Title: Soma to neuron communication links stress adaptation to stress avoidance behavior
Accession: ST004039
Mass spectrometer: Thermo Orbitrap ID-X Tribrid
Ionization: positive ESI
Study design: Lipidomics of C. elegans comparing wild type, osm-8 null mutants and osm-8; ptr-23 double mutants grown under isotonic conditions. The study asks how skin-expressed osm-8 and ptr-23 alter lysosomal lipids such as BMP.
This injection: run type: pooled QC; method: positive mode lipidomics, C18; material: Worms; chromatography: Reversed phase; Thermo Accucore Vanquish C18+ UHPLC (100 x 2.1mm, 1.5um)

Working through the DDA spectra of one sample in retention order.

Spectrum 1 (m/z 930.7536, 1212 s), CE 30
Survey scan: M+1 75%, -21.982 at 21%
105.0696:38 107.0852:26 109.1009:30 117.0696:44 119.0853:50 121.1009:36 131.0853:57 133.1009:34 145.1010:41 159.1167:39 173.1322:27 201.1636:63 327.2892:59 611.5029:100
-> Peaks explained: 611.5029 C40H67O4+, 201.1636 C15H21+. Level 3: TG 57:10 | C60H96O6 | [M+NH4]+.

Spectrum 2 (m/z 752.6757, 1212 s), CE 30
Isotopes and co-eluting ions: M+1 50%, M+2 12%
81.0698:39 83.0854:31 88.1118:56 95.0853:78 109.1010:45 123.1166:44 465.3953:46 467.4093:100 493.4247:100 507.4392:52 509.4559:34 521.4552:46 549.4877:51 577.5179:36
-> Main product ions: 549.4877 C35H65O4+, 521.4552 C33H61O4+, 507.4392 C32H59O4+, 493.4247 C31H57O4+, 467.4093 C29H55O4+, 95.0853 C7H11+. Ion formula C46H90NO6+; adduct and structure open. Likely class: Glycerolipids. Confidence 1.00.

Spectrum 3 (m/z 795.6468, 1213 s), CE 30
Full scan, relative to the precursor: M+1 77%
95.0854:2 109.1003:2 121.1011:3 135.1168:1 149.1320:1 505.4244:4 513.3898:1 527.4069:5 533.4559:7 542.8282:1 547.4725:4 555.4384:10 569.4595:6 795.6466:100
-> Peaks explained: 533.4559 C34H61O4+, 527.4069 C32H56NaO4+, 505.4244 C32H57O4+. C49H88NaO6+; most likely C49H88O6 as [M+Na]+. No structure assigned. Confidence 0.97.

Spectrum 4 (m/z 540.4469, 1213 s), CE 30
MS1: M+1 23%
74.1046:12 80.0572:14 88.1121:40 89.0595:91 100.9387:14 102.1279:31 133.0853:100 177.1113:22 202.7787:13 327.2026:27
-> Ion formula C28H62NO8+; adduct and structure open. Confidence 0.99.

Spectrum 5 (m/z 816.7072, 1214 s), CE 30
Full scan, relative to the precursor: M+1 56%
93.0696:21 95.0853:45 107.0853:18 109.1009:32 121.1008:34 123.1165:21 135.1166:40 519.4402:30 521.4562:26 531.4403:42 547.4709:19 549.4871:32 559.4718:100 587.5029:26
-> Fragments: 559.4718 C36H63O4+, 549.4871 C35H65O4+, 531.4403 C34H59O4+, 135.1166 C10H15+, 121.1008 C9H13+, 95.0853 C7H11+. Lipid: TG 48:4 (C51H90O6, [M+NH4]+).

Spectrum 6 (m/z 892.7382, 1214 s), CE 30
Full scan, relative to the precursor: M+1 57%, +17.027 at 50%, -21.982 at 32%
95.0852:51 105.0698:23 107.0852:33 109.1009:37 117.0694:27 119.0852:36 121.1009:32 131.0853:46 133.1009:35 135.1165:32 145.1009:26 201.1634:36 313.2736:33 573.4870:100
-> Assigned ions: 573.4870 C37H65O4+, 131.0853 C10H11+, 109.1009 C8H13+, 95.0852 C7H11+. triacylglycerol; TG 54:8; C57H94O6; [M+NH4]+. Sum composition; the individual chains are not resolved.

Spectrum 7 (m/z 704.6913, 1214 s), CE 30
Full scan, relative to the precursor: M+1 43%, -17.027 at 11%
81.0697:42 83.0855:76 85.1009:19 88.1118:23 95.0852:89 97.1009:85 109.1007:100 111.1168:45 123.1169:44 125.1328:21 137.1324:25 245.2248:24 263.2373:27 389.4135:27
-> Assigned ions: 109.1007 C8H13+, 97.1009 C7H13+, 95.0852 C7H11+. Ion formula C46H90NO3+; adduct and structure open. Confidence 0.96.

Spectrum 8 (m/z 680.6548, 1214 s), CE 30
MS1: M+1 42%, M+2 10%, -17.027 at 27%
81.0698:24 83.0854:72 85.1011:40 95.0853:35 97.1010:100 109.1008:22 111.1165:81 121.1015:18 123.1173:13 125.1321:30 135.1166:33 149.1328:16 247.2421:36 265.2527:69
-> Main product ions: 265.2527 C18H33O+, 247.2421 C18H31+, 111.1165 C8H15+, 97.1010 C7H13+, 85.1011 C6H13+, 83.0854 C6H11+. Ion formula C43H86NO4+; adduct and structure open. Confidence 0.99.

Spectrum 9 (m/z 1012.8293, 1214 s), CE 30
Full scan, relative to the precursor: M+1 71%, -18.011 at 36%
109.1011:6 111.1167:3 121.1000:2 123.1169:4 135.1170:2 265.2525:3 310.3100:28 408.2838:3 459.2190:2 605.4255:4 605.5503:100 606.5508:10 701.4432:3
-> C59H115NO9P+; most likely C59H114NO9P as [M+H]+. No structure assigned. Likely class: Glycerophospholipids. Confidence 0.95.
Chance of each structure for C59H114NO9P [M+H]+: CCCCCCCCC=CCCCCCCCC(=O)OC(COC(=O)CCCCCCCCCCCCCCCCC)COP(=O)(O)OCCNC(=O)CCCCCCCCCCCCCCCCC (45%); CCCCCCCCC=CCCCCCCCCCCCCCCCC(=O)OC(COC(=O)CCCCCCCCC)COP(=O)(O)OCCNC(=O)CCCCCCCCCCCCCCCCC (3%); something else (52%)

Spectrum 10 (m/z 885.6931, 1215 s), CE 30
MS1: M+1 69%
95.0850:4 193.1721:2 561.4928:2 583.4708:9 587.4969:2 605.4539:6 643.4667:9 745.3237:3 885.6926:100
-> Assigned ions: 643.4667 C41H64NaO4+, 583.4708 C38H63O4+. C56H94NaO6+; most likely C56H94O6 as [M+Na]+. No structure assigned. Likely class: Glycerolipids. Confidence 0.95.

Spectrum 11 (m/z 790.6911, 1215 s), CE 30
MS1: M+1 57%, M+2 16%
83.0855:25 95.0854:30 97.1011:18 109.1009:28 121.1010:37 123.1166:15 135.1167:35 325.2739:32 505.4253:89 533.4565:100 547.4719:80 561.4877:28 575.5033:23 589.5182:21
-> Level 3: TG 46:3 | C49H88O6 | [M+NH4]+.

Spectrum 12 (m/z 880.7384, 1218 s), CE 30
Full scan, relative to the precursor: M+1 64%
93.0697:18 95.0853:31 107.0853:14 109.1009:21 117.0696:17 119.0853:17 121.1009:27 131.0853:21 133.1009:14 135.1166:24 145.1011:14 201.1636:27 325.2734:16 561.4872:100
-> Fragment formulas: 561.4872 C36H65O4+, 201.1636 C15H21+, 135.1166 C10H15+, 121.1009 C9H13+, 109.1009 C8H13+, 95.0853 C7H11+. Level 3: TG 53:7 | C56H94O6 | [M+NH4]+.

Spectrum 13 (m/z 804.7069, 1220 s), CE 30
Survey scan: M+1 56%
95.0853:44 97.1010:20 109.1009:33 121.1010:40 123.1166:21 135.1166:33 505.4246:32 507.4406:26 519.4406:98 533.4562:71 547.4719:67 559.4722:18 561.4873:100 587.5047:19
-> Fragment formulas: 561.4873 C36H65O4+, 547.4719 C35H63O4+, 533.4562 C34H61O4+, 519.4406 C33H59O4+, 121.1010 C9H13+, 95.0853 C7H11+. Level 3: TG 47:3 | C50H90O6 | [M+NH4]+.

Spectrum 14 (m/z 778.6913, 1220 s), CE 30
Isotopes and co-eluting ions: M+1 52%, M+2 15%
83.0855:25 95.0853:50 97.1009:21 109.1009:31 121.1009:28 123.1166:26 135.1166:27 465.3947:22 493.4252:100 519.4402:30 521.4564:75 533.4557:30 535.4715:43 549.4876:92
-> Lipid: TG 45:2 (C48H88O6, [M+NH4]+). Sum composition; the individual chains are not resolved.

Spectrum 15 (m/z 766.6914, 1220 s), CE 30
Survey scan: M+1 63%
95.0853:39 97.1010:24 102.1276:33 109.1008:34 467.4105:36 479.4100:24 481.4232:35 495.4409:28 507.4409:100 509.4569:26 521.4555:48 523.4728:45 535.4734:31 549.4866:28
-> Peaks explained: 521.4555 C33H61O4+, 507.4409 C32H59O4+, 481.4232 C30H57O4+, 95.0853 C7H11+. Ion formula C47H92NO6+; adduct and structure open. Likely class: Glycerolipids. Confidence 1.00.

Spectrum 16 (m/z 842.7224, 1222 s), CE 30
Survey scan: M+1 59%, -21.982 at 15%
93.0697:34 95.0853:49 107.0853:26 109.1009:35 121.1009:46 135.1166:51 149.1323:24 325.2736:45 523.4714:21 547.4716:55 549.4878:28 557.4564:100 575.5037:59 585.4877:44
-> Fragments: 575.5037 C37H67O4+, 557.4564 C36H61O4+, 547.4716 C35H63O4+. triacylglycerol; TG 50:5; C53H92O6; [M+NH4]+.

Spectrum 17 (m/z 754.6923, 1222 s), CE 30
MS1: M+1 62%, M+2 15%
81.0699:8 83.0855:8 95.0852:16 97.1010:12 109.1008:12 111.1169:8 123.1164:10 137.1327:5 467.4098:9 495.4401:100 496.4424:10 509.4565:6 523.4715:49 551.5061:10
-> Fragments: 523.4715 C33H63O4+, 495.4401 C31H59O4+, 95.0852 C7H11+. Level 3: TG 43:0 | C46H88O6 | [M+NH4]+. Sum composition; the individual chains are not resolved.

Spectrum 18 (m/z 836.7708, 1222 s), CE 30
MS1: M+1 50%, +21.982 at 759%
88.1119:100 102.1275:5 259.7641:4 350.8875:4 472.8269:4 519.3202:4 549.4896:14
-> Ion formula C52H102NO6+; adduct and structure open. Likely class: Glycerolipids. Confidence 0.99.

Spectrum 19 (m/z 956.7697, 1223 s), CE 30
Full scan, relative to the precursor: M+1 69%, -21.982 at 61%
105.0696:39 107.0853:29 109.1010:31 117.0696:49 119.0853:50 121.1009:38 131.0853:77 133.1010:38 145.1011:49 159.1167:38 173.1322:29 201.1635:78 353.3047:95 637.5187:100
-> Level 3: TG 59:11 | C62H98O6 | [M+NH4]+. Sum composition; the individual chains are not resolved.

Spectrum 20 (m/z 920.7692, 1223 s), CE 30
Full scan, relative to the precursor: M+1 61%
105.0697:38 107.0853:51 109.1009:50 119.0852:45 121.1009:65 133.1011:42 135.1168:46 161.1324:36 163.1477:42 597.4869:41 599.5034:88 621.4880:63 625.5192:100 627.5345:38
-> Fragments: 625.5192 C41H69O4+, 599.5034 C39H67O4+. triacylglycerol; TG 56:8; C59H98O6; [M+NH4]+. Sum composition; the individual chains are not resolved.

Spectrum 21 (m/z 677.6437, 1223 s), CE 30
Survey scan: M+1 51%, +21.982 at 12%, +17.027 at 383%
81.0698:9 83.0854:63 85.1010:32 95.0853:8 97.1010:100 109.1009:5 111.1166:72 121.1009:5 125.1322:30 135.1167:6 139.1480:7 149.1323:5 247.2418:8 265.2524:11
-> Fragments: 111.1166 C8H15+, 97.1010 C7H13+, 83.0854 C6H11+. Best ion formula, uncertain: C44H85O4+. Confidence 0.72.

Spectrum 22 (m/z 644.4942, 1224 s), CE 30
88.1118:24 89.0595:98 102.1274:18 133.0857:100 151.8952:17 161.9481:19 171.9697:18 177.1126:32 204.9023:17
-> Ion formula C32H70NO11+; adduct and structure open. Likely class: Organooxygen compounds. Confidence 0.99.

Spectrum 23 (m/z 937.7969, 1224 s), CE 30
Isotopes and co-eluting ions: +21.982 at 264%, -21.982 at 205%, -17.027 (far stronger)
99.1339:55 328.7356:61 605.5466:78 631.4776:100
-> Ion formula C59H105N2O6+; adduct and structure open. This ion alone may not settle the call. Confidence 0.98.

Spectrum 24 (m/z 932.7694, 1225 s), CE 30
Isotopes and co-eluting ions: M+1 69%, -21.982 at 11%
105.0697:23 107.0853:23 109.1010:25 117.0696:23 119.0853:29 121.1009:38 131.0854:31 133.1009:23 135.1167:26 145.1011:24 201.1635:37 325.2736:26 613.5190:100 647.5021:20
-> Main product ions: 613.5190 C40H69O4+, 201.1635 C15H21+, 131.0854 C10H11+, 121.1009 C9H13+. Best ion formula, uncertain: C60H102NO6+.

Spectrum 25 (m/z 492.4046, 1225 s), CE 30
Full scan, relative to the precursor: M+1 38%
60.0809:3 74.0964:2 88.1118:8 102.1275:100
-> Fragment formulas: 102.1275 C6H16N+, 88.1118 C5H14N+. Best ion formula, uncertain: C30H54NO4+. Confidence 0.65.

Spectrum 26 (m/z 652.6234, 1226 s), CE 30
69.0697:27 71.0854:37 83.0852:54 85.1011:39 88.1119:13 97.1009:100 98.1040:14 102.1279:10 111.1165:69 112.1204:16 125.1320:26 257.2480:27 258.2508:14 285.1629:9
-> Fragment formulas: 111.1165 C8H15+, 97.1009 C7H13+, 85.1011 C6H13+, 83.0852 C6H11+. Formula only (level 4): ion C41H82NO4+; adduct uncertain.

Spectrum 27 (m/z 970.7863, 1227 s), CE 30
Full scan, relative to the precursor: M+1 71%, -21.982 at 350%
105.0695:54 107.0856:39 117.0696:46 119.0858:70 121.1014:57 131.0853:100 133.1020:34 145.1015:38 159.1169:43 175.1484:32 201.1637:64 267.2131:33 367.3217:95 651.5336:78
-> Assigned ions: 651.5336 C43H71O4+, 131.0853 C10H11+, 119.0858 C9H11+. Ion formula C63H104NO6+; adduct and structure open. Likely class: Glycerolipids. Confidence 0.99.

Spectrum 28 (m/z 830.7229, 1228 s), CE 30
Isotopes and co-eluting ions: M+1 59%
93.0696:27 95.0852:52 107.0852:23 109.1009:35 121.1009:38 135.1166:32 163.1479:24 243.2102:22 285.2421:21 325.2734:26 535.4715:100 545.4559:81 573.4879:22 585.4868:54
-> Assigned ions: 585.4868 C38H65O4+, 545.4559 C35H61O4+, 535.4715 C34H63O4+, 121.1009 C9H13+, 109.1009 C8H13+, 95.0852 C7H11+. [M+NH4]+ of TG 49:4, C52H92O6 (rule-based lipid annotation). Only the total of carbons and double bonds is known.

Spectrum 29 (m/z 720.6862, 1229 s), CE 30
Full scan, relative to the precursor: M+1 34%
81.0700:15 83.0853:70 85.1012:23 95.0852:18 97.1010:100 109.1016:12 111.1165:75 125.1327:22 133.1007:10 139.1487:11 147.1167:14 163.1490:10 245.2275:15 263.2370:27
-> Peaks explained: 263.2370 C18H31O+, 111.1165 C8H15+, 97.1010 C7H13+, 83.0853 C6H11+. Ion formula C46H90NO4+; adduct and structure open. Confidence 0.95.

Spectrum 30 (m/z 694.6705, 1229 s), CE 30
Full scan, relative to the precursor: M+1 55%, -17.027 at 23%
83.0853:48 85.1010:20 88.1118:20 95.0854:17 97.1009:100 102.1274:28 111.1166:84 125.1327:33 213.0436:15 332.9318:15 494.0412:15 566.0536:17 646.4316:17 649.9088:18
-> Fragments: 125.1327 C9H17+, 111.1166 C8H15+, 97.1009 C7H13+, 83.0853 C6H11+. Ion formula C44H88NO4+; adduct and structure open. Confidence 0.99.

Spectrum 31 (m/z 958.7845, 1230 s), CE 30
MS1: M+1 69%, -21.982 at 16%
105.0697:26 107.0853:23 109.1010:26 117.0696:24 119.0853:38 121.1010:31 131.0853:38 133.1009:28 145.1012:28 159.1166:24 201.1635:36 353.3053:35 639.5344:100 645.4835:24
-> Assigned ions: 639.5344 C42H71O4+, 119.0853 C9H11+. Ion formula C62H104NO6+; adduct and structure open. Likely class: Glycerolipids. Confidence 1.00.

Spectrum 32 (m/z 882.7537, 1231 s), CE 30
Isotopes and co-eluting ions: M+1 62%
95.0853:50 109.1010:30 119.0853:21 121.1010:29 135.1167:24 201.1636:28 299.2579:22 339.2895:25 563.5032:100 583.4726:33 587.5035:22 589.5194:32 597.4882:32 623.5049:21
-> Main product ions: 583.4726 C38H63O4+, 563.5032 C36H67O4+, 95.0853 C7H11+. Lipid: TG 53:6 (C56H96O6, [M+NH4]+).

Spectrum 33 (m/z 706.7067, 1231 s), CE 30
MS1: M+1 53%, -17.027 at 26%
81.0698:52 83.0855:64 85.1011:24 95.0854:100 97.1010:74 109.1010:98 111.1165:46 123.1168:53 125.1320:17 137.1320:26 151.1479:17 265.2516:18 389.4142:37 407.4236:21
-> Main product ions: 123.1168 C9H15+, 109.1010 C8H13+, 97.1010 C7H13+, 95.0854 C7H11+, 83.0855 C6H11+, 81.0698 C6H9+. Ion formula C46H92NO3+; adduct and structure open. Confidence 0.99.
